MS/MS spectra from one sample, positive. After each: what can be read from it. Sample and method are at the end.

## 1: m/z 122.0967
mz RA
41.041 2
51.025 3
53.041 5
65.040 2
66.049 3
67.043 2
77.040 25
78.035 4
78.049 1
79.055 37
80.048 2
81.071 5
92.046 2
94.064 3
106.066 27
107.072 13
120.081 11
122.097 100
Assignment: C8H12N+; most likely C8H11N as [M+H]+. No structure assigned. Estimated probability 0.99. Retention 9.1 min.
Peak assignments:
  m/z 65.040 C5H5+ (C3H7N lost)
  m/z 77.040 C6H5+ (C2H7N lost)
  m/z 78.035 C5H4N+ (C3H8 lost)
  m/z 79.055 C6H7+ (C2H5N lost)
  m/z 81.071 C6H9+ (C2H3N lost)
  m/z 94.064 C6H8N+ (C2H4 lost)
  m/z 106.066 C7H8N+ (CH4 lost)
  m/z 122.097 C8H12N+ precursor
Chance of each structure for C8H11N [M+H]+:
  2,4,6-Trimethylpyridine, Cc1cc(C)nc(C)c1, p=0.28
  2,3,6-trimethylpyridine, Cc1ccc(C)c(C)n1, p=0.06
  2,3,5-Trimethylpyridine, Cc1cnc(C)c(C)c1, p=0.04
  other, p=0.62

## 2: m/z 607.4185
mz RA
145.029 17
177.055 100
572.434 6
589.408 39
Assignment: C35H59O8+; most likely C35H58O8 as [M+H]+. No structure assigned. Class: Cinnamic acids and derivatives. Estimated probability 1.00. Retention 9.2 min.
Peak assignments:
  m/z 145.029 C9H5O2+
  m/z 177.055 C10H9O3+
  m/z 589.408 C35H57O7+ (H2O lost)
Chance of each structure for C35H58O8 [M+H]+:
  COc1cc(C=CC(=O)OCC(O)COC(=O)CCCCCCCCCCCCCCCCCCCCCO)ccc1O (in silico), p=0.13
  COc1cc(C=CC(=O)OCCCCCCCCCCCCCCCCCCCCCC(=O)OCC(O)CO)ccc1O (in silico), p=0.09
  other, p=0.78

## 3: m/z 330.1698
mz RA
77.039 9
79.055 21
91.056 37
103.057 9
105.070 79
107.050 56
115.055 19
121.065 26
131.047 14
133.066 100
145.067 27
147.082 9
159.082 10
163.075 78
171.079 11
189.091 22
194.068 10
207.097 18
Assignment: C19H20O4, [M+NH4]+: 2,2`-{Methylenebis[(4,1-phenylene)oxymethylene]}bis(oxirane) or an isomer (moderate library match). c1cc(OCC2CO2)ccc1Cc1ccc(OCC2CO2)cc1. Retention 9.0 min.
Peak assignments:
  m/z 77.039 C6H5+
  m/z 79.055 C6H7+
  m/z 91.056 C7H7+
  m/z 107.050 C7H7O+
  m/z 115.055 C9H7+
  m/z 121.065 C8H9O+
  m/z 133.066 C9H9O+ (C10H15NO3 lost)
  m/z 145.067 C10H9O+ (C9H15NO3 lost)
  m/z 147.082 C10H11O+ (C9H13NO3 lost)
  m/z 159.082 C11H11O+ (C8H13NO3 lost)
  m/z 163.075 C10H11O2+ (C9H13NO2 lost)
  m/z 189.091 C12H13O2+ (C7H11NO2 lost)

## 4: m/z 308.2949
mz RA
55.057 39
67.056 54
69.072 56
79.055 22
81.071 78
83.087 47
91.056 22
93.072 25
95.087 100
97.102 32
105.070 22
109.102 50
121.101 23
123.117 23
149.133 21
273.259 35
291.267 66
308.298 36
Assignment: Ion formula C20H38NO+; adduct and structure open. Estimated probability 1.00. Retention 9.0 min.
Peak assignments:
  m/z 79.055 C6H7+
  m/z 81.071 C6H9+
  m/z 83.087 C6H11+
  m/z 91.056 C7H7+
  m/z 95.087 C7H11+
  m/z 97.102 C7H13+
  m/z 105.070 C8H9+
  m/z 109.102 C8H13+ (C12H25NO lost)
  m/z 121.101 C9H13+ (C11H25NO lost)
  m/z 123.117 C9H15+ (C11H23NO lost)
  m/z 149.133 C11H17+ (C9H21NO lost)
  m/z 273.259 C20H33+ (H2O + NH3 lost)
  m/z 291.267 C20H35O+ (NH3 lost)
  m/z 308.298 C20H38NO+ precursor

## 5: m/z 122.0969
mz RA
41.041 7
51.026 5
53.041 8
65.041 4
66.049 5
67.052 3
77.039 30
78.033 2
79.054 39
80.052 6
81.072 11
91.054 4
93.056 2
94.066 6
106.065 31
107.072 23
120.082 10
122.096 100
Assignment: C8H12N+; most likely C8H11N as [M+H]+. No structure assigned. Class: Pyridines and derivatives. Estimated probability 0.99. Retention 9.0 min.
Peak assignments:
  m/z 77.039 C6H5+ (C2H7N lost)
  m/z 78.033 C5H4N+ (C3H8 lost)
  m/z 79.054 C6H7+ (C2H5N lost)
  m/z 91.054 C7H7+ (CH5N lost)
  m/z 94.066 C6H8N+ (C2H4 lost)
  m/z 106.065 C7H8N+ (CH4 lost)
  m/z 122.096 C8H12N+ precursor
Chance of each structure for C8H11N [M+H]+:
  2,4,6-Trimethylpyridine, Cc1cc(C)nc(C)c1, p=0.28
  2,3,6-trimethylpyridine, Cc1ccc(C)c(C)n1, p=0.06
  2,3,5-Trimethylpyridine, Cc1cnc(C)c(C)c1, p=0.04
  other, p=0.62

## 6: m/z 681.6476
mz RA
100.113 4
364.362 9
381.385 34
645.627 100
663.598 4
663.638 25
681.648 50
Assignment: C42H85N2O4+; most likely C42H84N2O4 as [M+H]+. No structure assigned. Class: Fatty Acyls. Estimated probability 0.98. Retention 9.2 min.
Peak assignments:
  m/z 100.113 C6H14N+
  m/z 364.362 C24H46NO+
  m/z 381.385 C24H49N2O+
  m/z 645.627 C42H81N2O2+ (2 H2O lost)
  m/z 663.638 C42H83N2O3+ (H2O lost)
  m/z 681.648 C42H85N2O4+ precursor
Chance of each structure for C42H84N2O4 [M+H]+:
  CCCCCCC(O)CCCCCCCCCCC(=O)NCCCCCCNC(=O)CCCCCCCCCCC(O)CCCCCC, p=0.46
  CCCCCCCCC(O)CCCCCCCCC(=O)NCCCCCCNC(=O)CCCCCCCCC(O)CCCCCCCC, p=0.05
  other, p=0.49

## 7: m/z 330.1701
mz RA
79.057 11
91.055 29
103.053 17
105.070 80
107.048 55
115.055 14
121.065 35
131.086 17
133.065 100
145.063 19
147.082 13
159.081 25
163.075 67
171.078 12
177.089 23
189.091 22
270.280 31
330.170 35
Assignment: [M+NH4]+ of C19H20O4. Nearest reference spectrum 2,2`-{Methylenebis[(4,1-phenylene)oxymethylene]}bis(oxirane), c1cc(OCC2CO2)ccc1Cc1ccc(OCC2CO2)cc1; the fit is partial, so an isomer is as likely. Retention 9.1 min.
Peak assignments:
  m/z 91.055 C7H7+
  m/z 103.053 C8H7+
  m/z 115.055 C9H7+
  m/z 121.065 C8H9O+
  m/z 133.065 C9H9O+ (C10H15NO3 lost)
  m/z 147.082 C10H11O+ (C9H13NO3 lost)
  m/z 159.081 C11H11O+ (C8H13NO3 lost)
  m/z 163.075 C10H11O2+ (C9H13NO2 lost)
  m/z 189.091 C12H13O2+ (C7H11NO2 lost)
  m/z 330.170 C19H24NO4+ precursor

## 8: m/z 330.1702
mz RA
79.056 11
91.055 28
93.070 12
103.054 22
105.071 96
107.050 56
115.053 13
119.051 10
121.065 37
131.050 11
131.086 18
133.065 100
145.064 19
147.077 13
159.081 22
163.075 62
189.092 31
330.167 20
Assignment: Formula C19H20O4, ion [M+NH4]+. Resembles 2,2`-{Methylenebis[(4,1-phenylene)oxymethylene]}bis(oxirane) (c1(OCC2CO2)ccc(Cc2ccc(OCC3CO3)cc2)cc1) but not peak for peak; possibly an isomer. Retention 9.4 min.
Peak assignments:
  m/z 79.056 C6H7+
  m/z 91.055 C7H7+
  m/z 93.070 C7H9+
  m/z 103.054 C8H7+
  m/z 107.050 C7H7O+
  m/z 115.053 C9H7+
  m/z 121.065 C8H9O+
  m/z 133.065 C9H9O+ (C10H15NO3 lost)
  m/z 145.064 C10H9O+ (C9H15NO3 lost)
  m/z 159.081 C11H11O+ (C8H13NO3 lost)
  m/z 163.075 C10H11O2+ (C9H13NO2 lost)
  m/z 189.092 C12H13O2+ (C7H11NO2 lost)
  m/z 330.167 C19H24NO4+ precursor

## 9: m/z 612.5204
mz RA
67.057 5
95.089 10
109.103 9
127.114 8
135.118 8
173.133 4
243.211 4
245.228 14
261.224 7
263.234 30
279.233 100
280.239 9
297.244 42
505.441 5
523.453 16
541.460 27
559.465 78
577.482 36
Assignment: C36H70NO6+; most likely C36H66O6 as [M+NH4]+. No structure assigned. Estimated probability 0.90. Retention 9.4 min.
Peak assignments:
  m/z 109.103 C8H13+
  m/z 135.118 C10H15+
  m/z 173.133 C13H17+
  m/z 243.211 C18H27+
  m/z 245.228 C18H29+
  m/z 261.224 C18H29O+
  m/z 279.233 C18H31O2+
  m/z 297.244 C18H33O3+
  m/z 523.453 C36H59O2+ (H11NO4 lost)
  m/z 541.460 C36H61O3+ (H9NO3 lost)
  m/z 577.482 C36H65O5+ (H2O + NH3 lost)

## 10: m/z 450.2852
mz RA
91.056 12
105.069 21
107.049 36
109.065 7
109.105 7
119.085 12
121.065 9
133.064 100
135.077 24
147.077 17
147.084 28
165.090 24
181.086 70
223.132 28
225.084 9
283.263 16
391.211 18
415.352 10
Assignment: C25H40NO6+; most likely C25H36O6 as [M+NH4]+. No structure assigned. Class: Benzene and substituted derivatives. Estimated probability 0.96. Retention 9.1 min.
Peak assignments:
  m/z 91.056 C7H7+
  m/z 105.069 C8H9+
  m/z 107.049 C7H7O+
  m/z 109.065 C7H9O+
  m/z 119.085 C9H11+
  m/z 121.065 C8H9O+
  m/z 133.064 C9H9O+
  m/z 165.090 C10H13O2+
  m/z 181.086 C10H13O3+
  m/z 223.132 C13H19O3+
  m/z 283.263 C18H35O2+ (C7H5NO4 lost)
  m/z 391.211 C22H31O6+ (C3H9N lost)

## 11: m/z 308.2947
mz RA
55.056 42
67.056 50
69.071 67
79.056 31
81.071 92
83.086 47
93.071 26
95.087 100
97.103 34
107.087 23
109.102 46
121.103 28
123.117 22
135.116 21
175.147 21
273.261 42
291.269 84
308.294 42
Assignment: Ion formula C20H38NO+; adduct and structure open. Estimated probability 1.00. Retention 9.1 min.
Peak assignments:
  m/z 67.056 C5H7+
  m/z 69.071 C5H9+
  m/z 79.056 C6H7+
  m/z 81.071 C6H9+
  m/z 83.086 C6H11+
  m/z 93.071 C7H9+
  m/z 95.087 C7H11+
  m/z 97.103 C7H13+
  m/z 107.087 C8H11+
  m/z 109.102 C8H13+ (C12H25NO lost)
  m/z 121.103 C9H13+ (C11H25NO lost)
  m/z 123.117 C9H15+ (C11H23NO lost)
  m/z 135.116 C10H15+ (C10H23NO lost)
  m/z 291.269 C20H35O+ (NH3 lost)
  m/z 308.294 C20H38NO+ precursor

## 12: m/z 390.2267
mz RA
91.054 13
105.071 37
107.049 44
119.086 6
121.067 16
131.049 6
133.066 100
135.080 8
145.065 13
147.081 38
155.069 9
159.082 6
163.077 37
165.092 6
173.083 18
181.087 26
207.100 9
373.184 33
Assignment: Ion formula C22H32NO5+; adduct and structure open. Estimated probability 0.99. Retention 9.2 min.
Peak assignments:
  m/z 91.054 C7H7+
  m/z 105.071 C8H9+
  m/z 107.049 C7H7O+
  m/z 119.086 C9H11+
  m/z 121.067 C8H9O+
  m/z 131.049 C9H7O+
  m/z 133.066 C9H9O+
  m/z 135.080 C9H11O+
  m/z 145.065 C10H9O+
  m/z 147.081 C10H11O+
  m/z 155.069 C8H11O3+
  m/z 159.082 C11H11O+
  m/z 163.077 C10H11O2+
  m/z 165.092 C10H13O2+
  m/z 173.083 C8H13O4+
  m/z 181.087 C10H13O3+
  m/z 207.100 C12H15O3+ (C10H17NO2 lost)

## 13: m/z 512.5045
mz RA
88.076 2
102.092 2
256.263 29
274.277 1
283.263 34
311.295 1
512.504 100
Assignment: Ion formula C32H66NO3+; adduct and structure open. Estimated probability 0.99. Retention 9.0 min.
Peak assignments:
  m/z 88.076 C4H10NO+
  m/z 102.092 C5H12NO+
  m/z 256.263 C16H34NO+
  m/z 274.277 C16H36NO2+
  m/z 283.263 C18H35O2+
  m/z 512.504 C32H66NO3+ precursor

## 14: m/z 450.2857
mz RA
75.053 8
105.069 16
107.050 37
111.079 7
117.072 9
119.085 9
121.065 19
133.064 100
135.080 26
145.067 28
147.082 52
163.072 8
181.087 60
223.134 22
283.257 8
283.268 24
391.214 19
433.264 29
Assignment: C25H40NO6+; most likely C25H36O6 as [M+NH4]+. No structure assigned. Class: Benzene and substituted derivatives. Estimated probability 0.96. Retention 9.0 min.
Peak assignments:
  m/z 105.069 C8H9+
  m/z 107.050 C7H7O+
  m/z 117.072 C9H9+
  m/z 119.085 C9H11+
  m/z 121.065 C8H9O+
  m/z 133.064 C9H9O+
  m/z 135.080 C9H11O+
  m/z 145.067 C10H9O+
  m/z 147.082 C10H11O+
  m/z 181.087 C10H13O3+
  m/z 223.134 C13H19O3+
  m/z 391.214 C22H31O6+ (C3H9N lost)
  m/z 433.264 C25H37O6+ (NH3 lost)

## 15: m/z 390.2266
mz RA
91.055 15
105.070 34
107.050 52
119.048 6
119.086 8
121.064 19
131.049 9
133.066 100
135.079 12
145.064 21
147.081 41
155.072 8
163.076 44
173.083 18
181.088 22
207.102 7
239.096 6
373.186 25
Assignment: Ion formula C22H32NO5+; adduct and structure open. Estimated probability 0.99. Retention 9.0 min.
Peak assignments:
  m/z 91.055 C7H7+
  m/z 105.070 C8H9+
  m/z 107.050 C7H7O+
  m/z 119.086 C9H11+
  m/z 121.064 C8H9O+
  m/z 131.049 C9H7O+
  m/z 133.066 C9H9O+
  m/z 147.081 C10H11O+
  m/z 155.072 C8H11O3+
  m/z 163.076 C10H11O2+
  m/z 173.083 C8H13O4+
  m/z 181.088 C10H13O3+
  m/z 207.102 C12H15O3+ (C10H17NO2 lost)

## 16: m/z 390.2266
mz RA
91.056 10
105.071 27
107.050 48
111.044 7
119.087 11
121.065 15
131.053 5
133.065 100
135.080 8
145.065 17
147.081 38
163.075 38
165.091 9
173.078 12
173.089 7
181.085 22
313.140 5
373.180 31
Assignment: Ion formula C22H32NO5+; adduct and structure open. Estimated probability 0.99. Retention 9.1 min.
Peak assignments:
  m/z 91.056 C7H7+
  m/z 105.071 C8H9+
  m/z 107.050 C7H7O+
  m/z 111.044 C6H7O2+
  m/z 119.087 C9H11+
  m/z 121.065 C8H9O+
  m/z 133.065 C9H9O+
  m/z 135.080 C9H11O+
  m/z 145.065 C10H9O+
  m/z 147.081 C10H11O+
  m/z 163.075 C10H11O2+
  m/z 165.091 C10H13O2+
  m/z 181.085 C10H13O3+

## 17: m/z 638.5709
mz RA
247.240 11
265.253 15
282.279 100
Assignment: Ion formula C39H76NO5+; adduct and structure open. Class: Glycerolipids. Estimated probability 0.99. Retention 9.0 min.
Peak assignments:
  m/z 265.253 C18H33O+
  m/z 282.279 C18H36NO+

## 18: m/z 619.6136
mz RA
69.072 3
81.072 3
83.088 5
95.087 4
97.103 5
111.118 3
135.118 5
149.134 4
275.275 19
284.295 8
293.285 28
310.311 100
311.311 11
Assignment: Ion formula C40H79N2O2+; adduct and structure open. Estimated probability 0.93. Retention 9.3 min.
Peak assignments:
  m/z 97.103 C7H13+
  m/z 135.118 C10H15+
  m/z 149.134 C11H17+
  m/z 275.275 C20H35+
  m/z 284.295 C18H38NO+
  m/z 293.285 C20H37O+
  m/z 310.311 C20H40NO+

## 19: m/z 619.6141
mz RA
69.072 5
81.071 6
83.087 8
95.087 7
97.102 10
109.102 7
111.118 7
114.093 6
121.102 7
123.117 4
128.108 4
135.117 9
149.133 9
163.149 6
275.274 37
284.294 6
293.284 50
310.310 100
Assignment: Ion formula C40H79N2O2+; adduct and structure open. Estimated probability 0.93. Retention 9.3 min.
Peak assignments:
  m/z 81.071 C6H9+
  m/z 83.087 C6H11+
  m/z 95.087 C7H11+
  m/z 97.102 C7H13+
  m/z 109.102 C8H13+
  m/z 111.118 C8H15+
  m/z 114.093 C6H12NO+
  m/z 121.102 C9H13+
  m/z 123.117 C9H15+
  m/z 128.108 C7H14NO+
  m/z 135.117 C10H15+
  m/z 149.133 C11H17+
  m/z 163.149 C12H19+
  m/z 275.274 C20H35+
  m/z 284.294 C18H38NO+
  m/z 293.284 C20H37O+
  m/z 310.310 C20H40NO+

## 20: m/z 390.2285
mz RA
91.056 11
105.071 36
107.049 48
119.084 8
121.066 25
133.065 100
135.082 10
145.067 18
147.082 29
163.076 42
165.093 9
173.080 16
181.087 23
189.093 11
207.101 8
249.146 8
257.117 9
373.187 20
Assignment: Ion formula C22H32NO5+; adduct and structure open. Estimated probability 0.99. Retention 9.0 min.
Peak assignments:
  m/z 91.056 C7H7+
  m/z 105.071 C8H9+
  m/z 107.049 C7H7O+
  m/z 121.066 C8H9O+
  m/z 133.065 C9H9O+
  m/z 135.082 C9H11O+
  m/z 147.082 C10H11O+
  m/z 163.076 C10H11O2+
  m/z 165.093 C10H13O2+
  m/z 173.080 C8H13O4+
  m/z 181.087 C10H13O3+
  m/z 189.093 C12H13O2+
  m/z 207.101 C12H15O3+ (C10H17NO2 lost)
  m/z 257.117 C16H17O3+ (C6H15NO2 lost)

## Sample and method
Source given for the study: unidentified soil organisms
Mass spectrometer: TripleTOF 5600
Study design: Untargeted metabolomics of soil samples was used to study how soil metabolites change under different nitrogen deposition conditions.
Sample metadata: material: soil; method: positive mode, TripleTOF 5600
Dataset: Nitrogen deposition soil samples
Keywords: untargeted soil metabolomics
